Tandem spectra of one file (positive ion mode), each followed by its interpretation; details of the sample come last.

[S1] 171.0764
[70.0655,7] C4H8N+
[72.0445,8] C3H6NO+ loss of C4H5NO2
[80.0496,138] C5H6N+ loss of C2H5NO3
[84.0809,6]
[85.0397,12] C3H5N2O+ loss of C4H6O2
[86.0601,174] C4H8NO+ loss of C3H3NO2
[86.0965,8]
[96.0443,18] C5H6NO+ loss of C2H5NO2
[97.0760,125] C5H9N2+ loss of C2H2O3
[98.0600,5]
[114.0550,37] C5H8NO2+ loss of C2H3NO
[115.0866,25] C5H11N2O+ loss of C2O2
[125.0709,138] C6H9N2O+ loss of CH2O2
[135.0632,5]
[143.0815,132] C6H11N2O2+ loss of CO
[153.0642,19]
[153.0752,6]
[171.0764,999] C7H11N2O3+ precursor
Interpretation: Ion formula C7H11N2O3+; adduct and structure open. Class: Carboxylic acids and derivatives. Confidence 1.00. RT = 1.7 min

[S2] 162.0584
[70.0654,204] C4H8N+ loss of C2H4O2S
[72.0447,35]
[73.0109,445] C3H5S+ loss of C3H7NO2
[74.0240,21]
[74.0603,35]
[75.0265,313] C3H7S+ loss of C3H5NO2
[84.0445,131] C4H6NO+ loss of C2H6OS
[85.0285,22]
[85.0650,33]
[86.0601,32]
[90.0372,486] C3H8NS+ loss of C3H4O2
[97.0285,32]
[98.0601,106] C5H8NO+ loss of CH4OS
[99.0263,59] C5H7S+ loss of CH5NO2
[100.0394,47] C4H6NO2+ loss of C2H6S
[101.0234,27]
[102.0550,215] C4H8NO2+ loss of C2H4S
[102.0913,45] C5H12NO+ loss of COS
[115.0392,43]
[116.0529,999] C5H10NS+ loss of CH2O2
[116.9725,58]
[117.9797,45]
[126.0550,313] C6H8NO2+ loss of H4S
[128.0711,24]
[134.0633,28]
[144.0482,37]
[144.0654,173]
[162.0581,222] C6H12NO2S+ precursor
Interpretation: Ion formula C6H12NO2S+; adduct and structure open. Confidence 0.99. RT = 1.9 min.
Chance of each structure for C6H11NO2S [M+H]+: 0.07 2-methyl-1,3-thiazinane-4-carboxylic acid, CC1NC(C(=O)O)CCS1 | 0.06 2-(ethenylamino)-4-sulfanylbutanoic acid, C=CNC(CCS)C(=O)O | 0.05 O=C1SCCC1NCCO (in silico) | 0.82 none of these

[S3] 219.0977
[70.0654,21]
[84.0445,999] C4H6NO+
[84.0808,43]
[86.0965,32]
[90.0550,853] C3H8NO2+
[102.0550,41] C4H8NO2+
[110.0601,27] C6H8NO+
[120.0808,62]
[128.0707,94] C6H10NO2+ loss of C2H5NO3
[130.0499,385] C5H8NO3+ loss of C3H7NO2
[155.0911,22]
[156.0655,510] C7H10NO3+ loss of CH5NO2
[173.0906,24]
[202.0710,264] C8H12NO5+ loss of NH3
[219.0970,148] C8H15N2O5+ precursor
Interpretation: Level 3: C8H14N2O5 | [M+H]+ | Gamma-Glutamylalanine or isomer | CC(NC(=O)CCC(N)C(=O)O)C(=O)O. (Carboxylic acids and derivatives). RT = 1.7 min

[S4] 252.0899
[70.0654,115] C4H8N+
[72.0447,54] C3H6NO+
[84.0445,54] C4H6NO+
[84.0808,86] C5H10N+
[85.0286,118] C4H5O2+
[86.0602,45] C4H8NO+
[86.0965,41] C5H12N+
[87.0264,153] C4H7S+
[88.0394,136] C3H6NO2+
[96.0444,98] C5H6NO+
[98.0601,157] C5H8NO+
[102.0549,87] C4H8NO2+
[103.0390,127] C4H7O3+
[104.0529,256] C4H10NS+
[104.1070,104] C5H14NO+
[112.0759,39]
[113.0710,48]
[118.0499,209] C4H8NO3+
[122.0600,124] C7H8NO+
[125.0711,58]
[128.0708,56] C6H10NO2+
[133.0318,999] C5H9O2S+
[140.0707,84] C7H10NO2+
[142.0500,106] C6H8NO3+
[146.0634,159] C6H12NOS+
[150.0584,740] C5H12NO2S+
[158.0812,653] C7H12NO3+ loss of C2H6O2S
[168.0657,163] C8H10NO3+ loss of CH8O2S
[170.0636,77] C8H12NOS+ loss of CH6O4
[192.0688,235] C7H14NO3S+ loss of C2H4O2
[193.0972,76]
[206.0847,769] C8H16NO3S+ loss of CH2O2
[209.1284,105]
[216.0690,157] C9H14NO3S+ loss of 2 H2O
[234.0782,46]
[252.0890,575] C9H18NO5S+ precursor
Interpretation: C9H18NO5S+; most likely C9H17NO5S as [M+H]+. No structure assigned. Class: Carboxylic acids and derivatives. Confidence 0.99. RT = 1.8 min.
Chance of each structure for C9H17NO5S [M+H]+: 0.12 CSCCC(NC(=O)CC(O)CO)C(=O)O (in silico) | 0.03 CSCCC(NCC(O)CC(=O)O)C(=O)O (in silico) | 0.85 none of these

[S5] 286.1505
[70.0654,385] C4H8N+
[71.0494,18] C4H7O+
[72.0811,22] C4H10N+
[74.0062,60]
[84.0445,291] C4H6NO+
[86.0601,102] C4H8NO+
[87.0441,21] C4H7O2+
[88.0756,19] C4H10NO+
[97.0286,27] C5H5O2+
[112.0870,117] C5H10N3+
[113.0708,30] C5H9N2O+
[115.0867,115] C5H11N2O+
[116.0706,391] C5H10NO2+
[120.0115,49]
[129.0658,31] C5H9N2O2+
[130.0501,30] C5H8NO3+
[130.0972,18] C5H12N3O+
[143.0818,19] C6H11N2O2+
[144.0655,18] C6H10NO3+
[154.0612,117] C6H8N3O2+
[158.0925,74] C6H12N3O2+
[171.0761,34] C7H11N2O3+
[173.0923,73] C7H13N2O3+
[175.1190,76] C6H15N4O2+
[181.0973,47] C9H13N2O2+
[200.0914,30] C9H14NO4+ loss of C2H6N4
[209.0913,31] C10H13N2O3+ loss of CH7N3O
[224.1025,22] C10H14N3O3+ loss of CH6N2O
[226.1189,39] C10H16N3O3+ loss of CH4N2O
[227.1027,122] C10H15N2O4+ loss of CH5N3
[241.1292,20] C10H17N4O3+ loss of CH3NO
[251.1142,34] C11H15N4O3+ loss of H2O + NH3
[252.0978,98]
[268.1409,36] C11H18N5O3+ loss of H2O
[269.1243,80] C11H17N4O4+ loss of NH3
[286.1512,999] C11H20N5O4+ precursor
Interpretation: C11H20N5O4+; most likely C11H19N5O4 as [M+H]+. No structure assigned. Class: Carboxylic acids and derivatives. Confidence 0.90. RT = 1.7 min.
Chance of each structure for C11H19N5O4 [M+H]+: 0.16 NC(N)=NCCCC(NC(=O)C1CCC(=O)N1)C(=O)O | 0.84 none of these

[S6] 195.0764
[70.0654,92] C4H8N+
[125.0710,999] C6H9N2O+ loss of C3H2O2
[153.0659,133] C7H9N2O2+ loss of C2H2O
[171.0764,39]
[195.0764,362] C9H11N2O3+ precursor
Interpretation: Ion formula C9H11N2O3+; adduct and structure open. Confidence 1.00. RT = 1.8 min

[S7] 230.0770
[70.0655,35]
[86.0602,37]
[97.0285,20]
[97.0397,28]
[98.0237,160] C4H4NO2+
[98.0601,42] C5H8NO+
[124.0394,89] C6H6NO2+
[125.0346,234] C5H5N2O2+
[143.0451,28]
[153.0295,79] C6H5N2O3+ loss of C2H7NO2
[167.0453,29]
[171.0401,23]
[184.1083,58]
[194.0811,30]
[195.0401,999] C8H7N2O4+ loss of H2O + NH3
[213.0507,360] C8H9N2O5+ loss of NH3
Interpretation: Ion formula C8H12N3O5+; adduct and structure open. Confidence 0.99. RT = 1.7 min.
Chance of each structure for C8H11N3O5 [M+H]+: 0.05 NC(=O)CC1NC(=O)C(CC(=O)O)NC1=O (in silico) | 0.05 NC(=O)C=CC(=O)NC(CC(N)=O)C(=O)O (in silico) | 0.90 none of these

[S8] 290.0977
[70.0654,61] C4H8N+
[88.0393,95] C3H6NO2+
[95.0604,115] C5H7N2+
[97.0396,30]
[114.0551,35]
[115.0500,36]
[116.0342,27]
[141.0659,274] C6H9N2O2+
[142.0500,616] C6H8NO3+
[143.0453,52] C5H7N2O3+
[166.0612,33]
[168.0770,46] C7H10N3O2+
[169.0611,40]
[184.0718,79] C7H10N3O3+
[185.0558,67] C7H9N2O4+
[186.0878,32]
[199.0704,24]
[203.0662,33]
[212.0669,66] C8H10N3O4+ loss of C2H6O3
[213.0508,74] C8H9N2O5+ loss of C2H7NO2
[213.0747,40]
[226.0823,70] C9H12N3O4+ loss of CH2O2 + H2O
[227.0660,45] C9H11N2O5+ loss of CH5NO2
[228.0984,46] C9H14N3O4+ loss of CH2O3
[229.0816,20]
[230.0776,63] C8H12N3O5+ loss of C2H4O2
[244.0928,130] C9H14N3O5+ loss of CH2O2
[244.1179,59]
[254.0779,27]
[272.0875,999] C10H14N3O6+ loss of H2O
[273.0715,375] C10H13N2O7+ loss of NH3
[290.0977,175] C10H16N3O7+ precursor
Interpretation: Ion formula C10H16N3O7+; adduct and structure open. Confidence 0.98. RT = 1.7 min

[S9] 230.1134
[70.0654,305] C4H8N+
[149.0710,166] C8H9N2O+ loss of CH7NO3
[166.0976,109] C8H12N3O+ loss of CH2O2 + H2O
[167.0816,32]
[184.1081,999] C8H14N3O2+ loss of CH2O2
[230.1140,133] C9H16N3O4+ precursor
Interpretation: C9H16N3O4+; most likely C9H15N3O4 as [M+H]+. No structure assigned. Class: Carboxylic acids and derivatives. Confidence 0.90. RT = 1.8 min

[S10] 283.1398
[70.0654,999] C4H8N+
[72.0811,20]
[80.0497,60] C5H6N+
[84.0445,20]
[84.0809,105] C5H10N+
[86.0965,89] C5H12N+
[96.0446,31]
[98.0601,35]
[108.0444,42] C6H6NO+
[110.0714,45] C5H8N3+
[116.0706,443] C5H10NO2+
[124.0395,45] C6H6NO2+
[124.0506,21]
[126.0550,152] C6H8NO2+
[133.0397,44] C7H5N2O+
[138.0554,21]
[138.0663,73] C6H8N3O+
[143.0815,56] C6H11N2O2+
[150.0663,674] C7H8N3O+
[168.0769,300] C7H10N3O2+
[202.0976,88] C11H12N3O+ loss of CH7NO3
[220.1083,114] C11H14N3O2+ loss of CH5NO2
[248.1027,29]
[249.1350,46]
[265.1294,265] C12H17N4O3+ loss of H2O
[283.1394,235] C12H19N4O4+ precursor
Interpretation: C12H19N4O4+; most likely C12H18N4O4 as [M+H]+. No structure assigned. Class: Carboxylic acids and derivatives. Confidence 0.89. RT = 1.8 min

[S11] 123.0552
[77.0057,33]
[80.0496,165] C5H6N+ loss of HNCO
[95.0492,30]
[96.0443,67] C5H6NO+ loss of HCN
[105.0369,157]
[106.0288,14] C6H4NO+ loss of NH3
[123.0552,999] C6H7N2O+ precursor
Interpretation: C6H6N2O, seen as [M+H]+; assigned to Nicotinamide, NC(=O)c1cccnc1. Class: Pyridines and derivatives. Confidence 0.96. RT = 1.7 min.
Chance of each structure for C6H6N2O [M+H]+: 0.96 Nicotinamide, NC(=O)c1cccnc1 | 0.04 none of these

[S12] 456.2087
[70.0654,794] C4H8N+
[84.0809,28]
[86.0601,492] C4H8NO+
[114.0550,27]
[127.0866,225] C6H11N2O+
[142.0501,33]
[143.0816,289] C6H11N2O2+
[155.0815,134] C7H11N2O2+
[171.0764,573] C7H11N2O3+
[183.0766,36]
[189.0870,837] C7H13N2O4+
[211.1075,41] C10H15N2O3+
[268.1290,119] C12H18N3O4+
[286.1393,999] C12H20N3O5+
[343.1612,51] C14H23N4O6+
[381.1758,39]
[456.2085,339] C19H30N5O8+ precursor
Interpretation: C19H30N5O8+; most likely C19H29N5O8 as [M+H]+. No structure assigned. Confidence 0.97. RT = 1.8 min

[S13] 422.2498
[70.0654,41] C4H8N+
[81.0336,169] C5H5O+
[82.0652,408] C5H8N+
[84.0809,999] C5H10N+
[86.0964,49] C5H12N+
[96.0443,37]
[96.0807,35]
[110.0600,65] C6H8NO+
[111.0441,38]
[128.0706,49] C6H10NO2+
[129.1021,35]
[130.0862,30]
[162.0913,39]
[164.1070,29]
[167.1543,36]
[174.0912,25]
[179.1179,66] C10H15N2O+
[192.1018,39]
[195.1491,313] C11H19N2O+
[207.1128,47] C11H15N2O2+
[210.1124,74] C11H16NO3+
[225.1235,122] C11H17N2O3+
[228.1229,69] C11H18NO4+
[241.1546,549] C12H21N2O3+
[243.1701,86] C12H23N2O3+
[255.1338,41]
[255.1704,24]
[260.1965,90] C12H26N3O3+
[321.1806,65] C17H25N2O4+
[338.2071,773] C17H28N3O4+ loss of CH8O4
[368.2182,157] C18H30N3O5+ loss of 3 H2O
[369.2024,39]
[386.2287,180] C18H32N3O6+ loss of 2 H2O
[387.2124,40] C18H31N2O7+ loss of H2O + NH3
[404.2392,176] C18H34N3O7+ loss of H2O
[422.2498,313] C18H36N3O8+ precursor
Interpretation: C18H36N3O8+; most likely C18H35N3O8 as [M+H]+. No structure assigned. Class: Carboxylic acids and derivatives. Confidence 0.77. RT = 1.7 min

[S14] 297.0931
[70.0655,24]
[73.0109,114]
[74.0240,20]
[85.0108,34]
[87.0265,22]
[102.0373,212] C4H8NS+
[106.9984,999] C3H7S2+
[113.0055,35] C5H5OS+
[115.0629,36]
[116.0708,26] C5H10NO2+ (piece *C(C)(C)C(N)C(=O)O)
[131.0162,144] C5H7O2S+
[148.0427,356] C5H10NO2S+ (piece *SC(C)(C)C(N)C(=O)O)
[150.0584,76] C5H12NO2S+ (piece *SC(C)(C)C(N)C(=O)O)
[180.0148,593] C5H10NO2S2+ (piece *SSC(C)(C)C(N)C(=O)O)
[297.0928,183] C10H21N2O4S2+ precursor
Interpretation: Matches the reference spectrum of Penicillamine disulfide. Formula C10H20N2O4S2, ion [M+H]+, structure CC(C)(SSC(C)(C)C(N)C(=O)O)C(N)C(=O)O. Regioisomers cannot be ruled out by MS2. RT = 1.8 min

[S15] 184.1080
[70.0655,999] C4H8N+
[81.0336,99] C5H5O+
[84.0809,29]
[86.0965,81] C5H12N+ loss of C3H2N2O2
[96.0444,88] C5H6NO+ loss of C3H8N2O
[104.0657,557]
[104.1070,96]
[112.0869,87] C5H10N3+ loss of C3H4O2
[113.0709,73] C5H9N2O+ loss of C3H5NO
[125.0712,30]
[138.0550,40]
[138.0662,85] C6H8N3O+ loss of C2H6O
[138.1026,25]
[139.0865,48] C7H11N2O+ loss of CH3NO
[141.0653,29]
[148.0757,35]
[149.0710,260] C8H9N2O+ loss of H2O + NH3
[166.0858,22]
[166.0977,134] C8H12N3O+ loss of H2O
[167.0810,48] C8H11N2O2+ loss of NH3
[176.0704,48]
[184.1084,346] C8H14N3O2+ precursor
Interpretation: Ion formula C8H14N3O2+; adduct and structure open. Confidence 0.96. RT = 1.8 min

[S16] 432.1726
[70.0654,29]
[86.0601,554] C4H8NO+
[145.0608,81] C5H9N2O3+
[173.0558,117] C6H9N2O4+
[189.0870,999] C7H13N2O4+
[199.0714,28]
Interpretation: C16H26N5O9+; most likely C16H25N5O9 as [M+H]+. No structure assigned. Confidence 0.97. RT = 1.8 min

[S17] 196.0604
[70.0654,11]
[79.0544,31] C6H7+
[80.0497,10]
[81.0336,9]
[87.0443,13] C4H7O2+
[94.0652,7]
[95.0491,8]
[96.0443,9]
[98.0237,7]
[106.0651,70] C7H8N+ loss of C2H2O4
[108.0443,27] C6H6NO+ loss of C3H4O3
[109.0523,60] C6H7NO+•
[110.0600,32] C6H8NO+ loss of C3H2O3
[112.0393,109] C5H6NO2+ loss of C4H4O2
[121.0520,8]
[122.0600,256] C7H8NO+ loss of C2H2O3
[123.0678,38] C7H9NO+•
[124.0393,109] C6H6NO2+ loss of C3H4O2
[125.0709,46]
[126.0549,31] C6H8NO2+ loss of C3H2O2
[126.0746,37]
[132.0443,15] C8H6NO+ loss of CH2O2 + H2O
[133.0522,68] C8H7NO+•
[134.0600,91] C8H8NO+ loss of CH2O3
[136.0754,9]
[140.0342,89] C6H6NO3+ loss of C3H4O
[150.0551,102] C8H8NO2+ loss of CH2O2
[150.0909,9]
[152.0707,61] C8H10NO2+ loss of CO2
[160.0393,17] C9H6NO2+ loss of 2 H2O
[172.9418,6]
[178.0499,48] C9H8NO3+ loss of H2O
[178.0730,11]
[178.0866,8]
[190.9532,12]
[196.0605,999] C9H10NO4+ precursor
Interpretation: C9H10NO4+; most likely C9H9NO4 as [M+H]+. No structure assigned. Confidence 0.73. RT = 1.7 min

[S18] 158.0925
[70.0654,232] C4H8N+ loss of C2H4N2O2
[71.0493,13]
[95.0605,13]
[112.0869,616] C5H10N3+ loss of CH2O2
[113.0709,28] C5H9N2O+ loss of CH3NO
[115.0866,32] C5H11N2O+ loss of HNCO
[116.0707,19]
[141.0658,43] C6H9N2O2+ loss of NH3
[158.0925,999] C6H12N3O2+ precursor
Interpretation: C6H12N3O2+; most likely C6H11N3O2 as [M+H]+. No structure assigned. Class: Carboxylic acids and derivatives. Confidence 0.98. RT = 1.7 min.
Chance of each structure for C6H11N3O2 [M+H]+: 0.30 2-amino-5-(cyanoamino)pentanoic acid, N#CNCCCC(N)C(=O)O | 0.23 NC1=NCCCC(C(=O)O)N1 | 0.04 2-amino-2-(propyliminomethylimino)acetic acid, CCCN=CN=C(N)C(=O)O | 0.43 none of these

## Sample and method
Organism: Ampelomyces
MS platform: Q Exactive
Preparation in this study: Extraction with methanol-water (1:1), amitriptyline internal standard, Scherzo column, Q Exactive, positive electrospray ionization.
Material: fungal Filtrate
Time: 1 month
Extract: methanol-water (1:1)
Method: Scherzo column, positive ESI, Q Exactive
Dataset: Tomato Endophyte Positive Mode
Accession: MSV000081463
